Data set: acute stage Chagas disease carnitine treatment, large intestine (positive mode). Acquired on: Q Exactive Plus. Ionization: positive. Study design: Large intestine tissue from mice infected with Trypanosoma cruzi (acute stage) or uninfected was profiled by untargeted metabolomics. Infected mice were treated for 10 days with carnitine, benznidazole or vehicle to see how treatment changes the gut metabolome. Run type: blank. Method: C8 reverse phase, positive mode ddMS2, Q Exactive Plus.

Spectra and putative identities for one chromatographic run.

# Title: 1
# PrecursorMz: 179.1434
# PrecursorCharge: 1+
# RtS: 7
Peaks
(67.0548, 0.779) [C5H7+]
(79.0547, 0.607) [C6H7+]
(81.0340, 0.882) [C5H5O+ loss of C7H14]
(81.0704, 1.000) [C6H9+ loss of C6H10O]
(91.0546, 0.484) [C7H7+ loss of C5H12O]
(93.0703, 0.615) [C7H9+ loss of C5H10O]
(95.0859, 0.789) [C7H11+ loss of C5H8O]
(105.0701, 0.434) [C8H9+ loss of C4H10O]
(160.0755, 0.984)
(179.1428, 0.443) [precursor]
Result: The ion is C12H19O+. Confidence 1.00.

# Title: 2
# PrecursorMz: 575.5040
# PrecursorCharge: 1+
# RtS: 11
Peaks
(55.0549, 0.416) [C4H7+]
(57.0706, 0.550) [C4H9+]
(67.0548, 0.827) [C5H7+]
(69.0704, 0.507) [C5H9+]
(71.0859, 0.479) [C5H11+]
(79.0547, 0.327) [C6H7+]
(81.0704, 1.000) [C6H9+]
(95.0859, 0.945) [C7H11+]
(109.1013, 0.351) [C8H13+]
(575.5013, 0.828) [precursor]
Result: Formula only (level 4): ion C37H67O4+; adduct uncertain.

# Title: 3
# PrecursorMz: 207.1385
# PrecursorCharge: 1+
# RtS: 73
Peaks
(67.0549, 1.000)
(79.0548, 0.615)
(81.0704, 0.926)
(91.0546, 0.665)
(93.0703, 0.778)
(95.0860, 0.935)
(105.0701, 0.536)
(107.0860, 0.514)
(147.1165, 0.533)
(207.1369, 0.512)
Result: No annotation.

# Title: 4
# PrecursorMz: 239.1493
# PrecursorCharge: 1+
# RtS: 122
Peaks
(55.0550, 0.489) [C4H7+]
(57.0706, 0.840) [C4H9+]
(67.0548, 0.730) [C5H7+]
(69.0705, 0.480) [C5H9+]
(71.0862, 0.424) [C5H11+]
(81.0704, 0.904) [C6H9+]
(83.0860, 0.460) [C6H11+]
(89.0601, 1.000) [C4H9O2+]
(95.0859, 0.965) [C7H11+]
(109.1014, 0.433) [C8H13+]
Result: The ion is C10H23O6+. Confidence 0.98.
Candidates for C10H22O6 [M+H]+, with the chance of each: 0.30 pentaethylene glycol, OCCOCCOCCOCCOCCO | 0.70 something else

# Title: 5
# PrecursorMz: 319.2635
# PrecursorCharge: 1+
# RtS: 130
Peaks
(67.0548, 0.623) [C5H7+]
(79.0547, 0.350) [C6H7+]
(81.0703, 0.715) [C6H9+]
(93.0702, 0.509) [C7H9+]
(95.0859, 0.662) [C7H11+]
(105.0701, 0.273) [C8H9+]
(107.0857, 0.255) [C8H11+]
(119.0856, 0.292) [C9H11+]
(121.1011, 0.417)
(319.2622, 1.000) [precursor]
Result: The ion is C21H35O2+. Confidence 1.00.

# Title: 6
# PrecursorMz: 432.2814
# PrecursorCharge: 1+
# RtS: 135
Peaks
(70.0657, 0.243)
(72.0814, 0.068)
(84.0447, 0.078)
(84.0812, 0.284)
(86.0970, 0.089)
(89.0601, 1.000) [C4H9O2+]
(129.1022, 0.127)
(133.0859, 0.646) [C6H13O3+]
(177.1122, 0.214) [C8H17O4+]
(415.2529, 0.270)
Result: The ion is C18H42NO10+. Likely class: Organooxygen compounds. Confidence 1.00.

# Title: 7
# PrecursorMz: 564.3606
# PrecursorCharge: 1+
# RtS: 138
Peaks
(70.0657, 0.855)
(72.0813, 0.336)
(84.0448, 0.222)
(84.0812, 0.688)
(86.0968, 0.290)
(89.0601, 1.000) [C4H9O2+]
(110.0714, 0.206)
(129.1022, 0.313)
(133.0859, 0.587) [C6H13O3+]
(177.1120, 0.244) [C8H17O4+]
Result: The ion is C24H54NO13+. Likely class: Organooxygen compounds. Confidence 1.00.

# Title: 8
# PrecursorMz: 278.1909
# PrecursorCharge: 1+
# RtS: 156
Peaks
(67.0548, 0.120) [C5H7+]
(81.0704, 0.151) [C6H9+]
(84.0812, 0.181) [C5H10N+]
(91.0546, 0.491) [C7H7+]
(105.0702, 0.386) [C8H9+]
(117.0700, 0.344) [C9H9+]
(149.0232, 0.280)
(191.0852, 0.196) [C15H11+ loss of C5H13N]
(233.1323, 0.305) [C18H17+ loss of C2H7N]
(278.1900, 1.000) [precursor]
Result: The ion is C20H24N+. Likely class: Dibenzocycloheptenes. Confidence 1.00.

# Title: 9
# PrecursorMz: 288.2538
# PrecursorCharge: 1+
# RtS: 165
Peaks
(57.0706, 0.218) [C4H9+]
(70.0657, 0.142) [C4H8N+]
(73.0289, 0.216) [C3H5O2+]
(88.0762, 0.345) [C4H10NO+]
(102.0552, 0.217) [C4H8NO2+]
(106.0867, 0.200) [C4H12NO2+]
(113.0599, 0.313) [C6H9O2+]
(116.0708, 0.697) [C5H10NO2+]
(193.9984, 0.221)
(288.2526, 1.000) [precursor]
Result: C16H34NO3+; most likely C16H33NO3 as [M+H]+. No structure assigned. Confidence 0.83.
Candidates for C16H33NO3 [M+H]+, with the chance of each: 0.30 2-(dodecylamino)-3-hydroxybutanoic acid, CCCCCCCCCCCCNC(C(=O)O)C(C)O | 0.07 CCCCCCCCCCCCCNC(CO)C(=O)O | 0.63 something else

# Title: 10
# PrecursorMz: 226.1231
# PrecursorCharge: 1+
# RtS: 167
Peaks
(57.0706, 0.138) [C4H9+]
(67.0548, 0.085) [C5H7+]
(72.0813, 0.227) [C4H10N+]
(81.0704, 0.091) [C6H9+]
(90.9770, 0.149)
(91.0546, 1.000) [C7H7+]
(95.0859, 0.129) [C7H11+]
(112.1122, 0.090)
(146.1650, 0.170)
(226.1227, 0.140) [precursor]
Result: C15H16NO+; most likely C15H15NO as [M+H]+. No structure assigned. Confidence 0.91.

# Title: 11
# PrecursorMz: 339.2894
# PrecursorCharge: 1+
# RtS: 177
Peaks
(55.0549, 0.340) [C4H7+]
(57.0342, 0.180) [C3H5O+]
(57.0706, 0.191) [C4H9+]
(67.0548, 0.223) [C5H7+]
(69.0704, 0.425) [C5H9+]
(81.0703, 0.241) [C6H9+]
(83.0860, 0.279) [C6H11+]
(95.0859, 0.257) [C7H11+]
(97.1015, 0.160) [C7H13+]
(339.2887, 1.000) [precursor]
Result: C21H39O3+; most likely C21H40O4 as [M+H-H2O]+. No structure assigned. Likely class: Glycerolipids. Confidence 0.95.

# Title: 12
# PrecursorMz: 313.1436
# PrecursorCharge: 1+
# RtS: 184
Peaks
(57.0706, 0.116) [C4H9+]
(69.0705, 0.034)
(71.0861, 0.067) [C5H11+]
(81.0703, 0.047) [C6H9+]
(83.0859, 0.037)
(85.1016, 0.031)
(91.0546, 1.000) [C7H7+]
(92.0579, 0.075)
(95.0859, 0.052) [C7H11+]
(149.0232, 0.355) [C8H5O3+]
Result: Benzyl butyl phthalate, CCCCOC(=O)c1ccccc1C(=O)OCc1ccccc1 or a close isomer (C19H20O4, [M+H]+). Likely class: Benzene and substituted derivatives. Confidence 0.91.
Candidates for C19H20O4 [M+H]+, with the chance of each: 0.91 Benzyl butyl phthalate, CCCCOC(=O)c1ccccc1C(=O)OCc1ccccc1 | 0.09 something else

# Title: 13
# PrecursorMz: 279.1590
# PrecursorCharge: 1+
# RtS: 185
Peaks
(57.0706, 0.180) [C4H9+]
(67.0548, 0.092) [C5H7+]
(69.0704, 0.051) [C5H9+]
(81.0703, 0.121) [C6H9+]
(93.0702, 0.039)
(95.0859, 0.119) [C7H11+]
(105.0700, 0.037) [C8H9+]
(109.1015, 0.057) [C8H13+]
(149.0232, 1.000) [C8H5O3+]
(150.0267, 0.084)
Result: Tentative: Dibutyl phthalate (C16H22O4, [M+H]+), c1(C(=O)OCCCC)ccccc1C(=O)OCCCC, or a close isomer. (Benzenoids > Benzene and substituted derivatives)

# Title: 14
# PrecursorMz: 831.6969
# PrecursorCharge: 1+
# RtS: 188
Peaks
(60.0815, 0.055) [C3H10N+]
(71.0735, 0.041)
(86.0968, 0.343) [C5H12N+]
(98.9844, 0.034)
(124.9998, 0.209) [C2H6O4P+]
(146.9816, 0.045)
(184.0732, 1.000) [C5H15NO4P+]
(185.0768, 0.055)
Result: The ion is C47H96N2O7P+. This ion alone may not settle the call. Confidence 0.93.

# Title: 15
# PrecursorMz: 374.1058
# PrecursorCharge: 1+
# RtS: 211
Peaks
(57.0705, 0.183) [C4H9+]
(82.0656, 0.093) [C5H8N+]
(86.0967, 0.273) [C5H12N+]
(125.0001, 0.188)
(184.0731, 1.000)
(264.2683, 0.202)
(265.2730, 0.154)
(296.0745, 0.176) [C11H15NNaO7+ loss of C2H6O3]
(356.0956, 0.335) [C13H19NNaO9+ loss of H2O]
(374.1048, 0.584) [precursor]
Result: C13H21NNaO10+ fits the precursor and fragments; [M+Na]+ of C13H21NO10. Structure not assigned.

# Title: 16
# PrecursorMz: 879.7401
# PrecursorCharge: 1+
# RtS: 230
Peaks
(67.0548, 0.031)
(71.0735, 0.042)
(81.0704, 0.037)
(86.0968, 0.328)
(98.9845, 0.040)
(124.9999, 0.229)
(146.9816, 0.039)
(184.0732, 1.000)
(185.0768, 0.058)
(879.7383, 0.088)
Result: No annotation.

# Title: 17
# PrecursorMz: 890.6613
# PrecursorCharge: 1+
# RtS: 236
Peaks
(67.0548, 0.138) [C5H7+]
(71.0735, 0.094)
(81.0704, 0.129) [C6H9+]
(86.0968, 0.604) [C5H12N+]
(95.0860, 0.102) [C7H11+]
(124.9999, 0.234)
(146.9817, 0.328) [C2H5NaO4P+]
(184.0732, 1.000)
(707.5930, 0.115)
(890.6619, 0.095) [precursor]
Result: The ion is C50H94NNaO8P+. Likely class: Glycerophospholipids. This ion alone may not settle the call. Confidence 0.91.

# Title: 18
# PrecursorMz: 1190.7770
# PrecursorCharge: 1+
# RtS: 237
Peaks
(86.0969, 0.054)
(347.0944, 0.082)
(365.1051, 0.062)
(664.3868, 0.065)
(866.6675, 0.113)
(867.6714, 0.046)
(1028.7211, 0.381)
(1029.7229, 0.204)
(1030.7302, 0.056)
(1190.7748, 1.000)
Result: Not annotated.

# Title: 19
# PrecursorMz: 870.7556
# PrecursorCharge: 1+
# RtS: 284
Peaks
(67.0548, 0.416) [C5H7+]
(81.0704, 0.402) [C6H9+]
(86.0969, 0.319) [C5H12N+]
(93.0702, 0.197) [C7H9+]
(95.0859, 0.350) [C7H11+]
(124.9999, 0.215)
(184.0733, 1.000) [C9H12O4+•]
(573.4866, 0.301)
(575.5021, 0.268)
(597.4870, 0.177)
Result: Formula only (level 4): ion C55H100NO6+; adduct uncertain.

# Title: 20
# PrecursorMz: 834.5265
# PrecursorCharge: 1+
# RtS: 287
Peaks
(67.0548, 0.197) [C5H7+]
(86.0968, 0.688) [C5H12N+]
(91.0545, 0.159) [C7H7+]
(95.0859, 0.172) [C7H11+]
(120.9662, 0.221)
(124.9999, 0.205)
(146.9816, 0.260) [C2H5NaO4P+]
(184.0732, 1.000)
(207.9979, 0.635) [C3H8NNaO6P+]
(651.5272, 0.172)
Result: The ion is C44H78NNaO10P+. Likely class: Glycerophospholipids. This ion alone may not settle the call. Confidence 0.93.

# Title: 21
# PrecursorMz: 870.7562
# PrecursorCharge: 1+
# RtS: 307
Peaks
(67.0548, 0.524) [C5H7+]
(79.0548, 0.259) [C6H7+]
(81.0704, 0.581) [C6H9+]
(86.0968, 0.357) [C5H12N+]
(93.0702, 0.282) [C7H9+]
(95.0859, 0.487) [C7H11+]
(124.9999, 0.246)
(184.0733, 1.000) [C9H12O4+•]
(573.4866, 0.390)
(575.5023, 0.344)
Result: Formula only (level 4): ion C55H100NO6+; adduct uncertain.

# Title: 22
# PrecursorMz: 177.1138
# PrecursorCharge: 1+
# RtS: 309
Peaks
(88.0219, 0.241)
(91.0546, 0.256) [C7H7+ loss of C2H6N4]
(95.0607, 0.549) [C5H7N2+ loss of C4H6N2]
(110.0716, 0.291) [C5H8N3+ loss of C4H5N]
(134.0712, 0.355) [C7H8N3+ loss of C2H5N]
(135.0665, 0.304) [C6H7N4+ loss of C3H6]
(136.0482, 0.754)
(136.0869, 0.734) [C7H10N3+ loss of C2H3N]
(137.0821, 1.000) [C6H9N4+ loss of C3H4]
(177.1134, 0.787) [precursor]
Result: The ion is C9H13N4+. Confidence 0.99.

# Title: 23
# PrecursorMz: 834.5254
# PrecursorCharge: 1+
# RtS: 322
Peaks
(67.0548, 0.183) [C5H7+]
(81.0704, 0.186) [C6H9+]
(86.0968, 0.567) [C5H12N+]
(93.0702, 0.142) [C7H9+]
(95.0859, 0.168) [C7H11+]
(120.9662, 0.237)
(124.9999, 0.223)
(146.9817, 0.198) [C2H5NaO4P+]
(184.0733, 1.000)
(207.9979, 0.616) [C3H8NNaO6P+]
Result: The ion is C44H78NNaO10P+. Likely class: Glycerophospholipids. This ion alone may not settle the call. Confidence 0.95.

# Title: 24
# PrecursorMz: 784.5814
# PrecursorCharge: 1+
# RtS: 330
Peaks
(57.0706, 0.249) [C4H9+]
(67.0548, 0.109) [C5H7+]
(71.0861, 0.194) [C5H11+]
(81.0704, 0.117) [C6H9+]
(86.0968, 0.551) [C5H12N+]
(95.0859, 0.112) [C7H11+]
(124.9998, 0.205)
(146.9816, 0.332) [C2H5NaO4P+]
(184.0732, 1.000)
(207.9979, 0.169) [C3H8NNaO6P+]
Result: The ion is C42H84NNaO8P+. Likely class: Glycerophospholipids. Confidence 0.95.

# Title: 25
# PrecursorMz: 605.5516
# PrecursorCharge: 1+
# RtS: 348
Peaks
(55.0549, 0.380) [C4H7+]
(57.0706, 0.620) [C4H9+]
(67.0548, 0.553) [C5H7+]
(69.0704, 0.463) [C5H9+]
(71.0861, 0.388) [C5H11+]
(81.0704, 0.592) [C6H9+]
(83.0860, 0.324) [C6H11+]
(95.0858, 0.637) [C7H11+]
(109.1013, 0.296) [C8H13+]
(605.5498, 1.000) [precursor]
Result: Level 4: C39H73O4+.

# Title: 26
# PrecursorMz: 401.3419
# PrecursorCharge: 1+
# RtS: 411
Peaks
(67.0548, 0.199) [C5H7+]
(69.0704, 0.216) [C5H9+]
(81.0704, 0.523) [C6H9+]
(93.0701, 0.205) [C7H9+]
(95.0859, 0.309) [C7H11+]
(105.0702, 0.093) [C8H9+]
(109.1015, 0.105) [C8H13+]
(121.1017, 0.084)
(159.1167, 0.083) [C12H15+]
(401.3399, 1.000) [precursor]
Result: C27H44O2, [M+H]+: 7-Oxocholesterol or an isomer (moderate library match). CC(C)CCCC(C)C1CCC2C3C(=O)C=C4CC(O)CCC4(C)C3CCC12C. (Lipids and lipid-like molecules / Steroids and steroid derivatives)

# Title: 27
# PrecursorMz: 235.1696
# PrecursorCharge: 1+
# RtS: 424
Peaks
(67.0549, 0.586) [C5H7+]
(81.0703, 0.760) [C6H9+]
(84.9601, 0.746)
(93.0702, 0.753) [C7H9+]
(95.0858, 0.635) [C7H11+]
(107.0857, 0.469) [C8H11+]
(121.1012, 0.498)
(193.9299, 0.741)
(213.9225, 0.401)
(235.1692, 1.000) [precursor]
Result: The ion is C15H23O2+. Confidence 0.98.
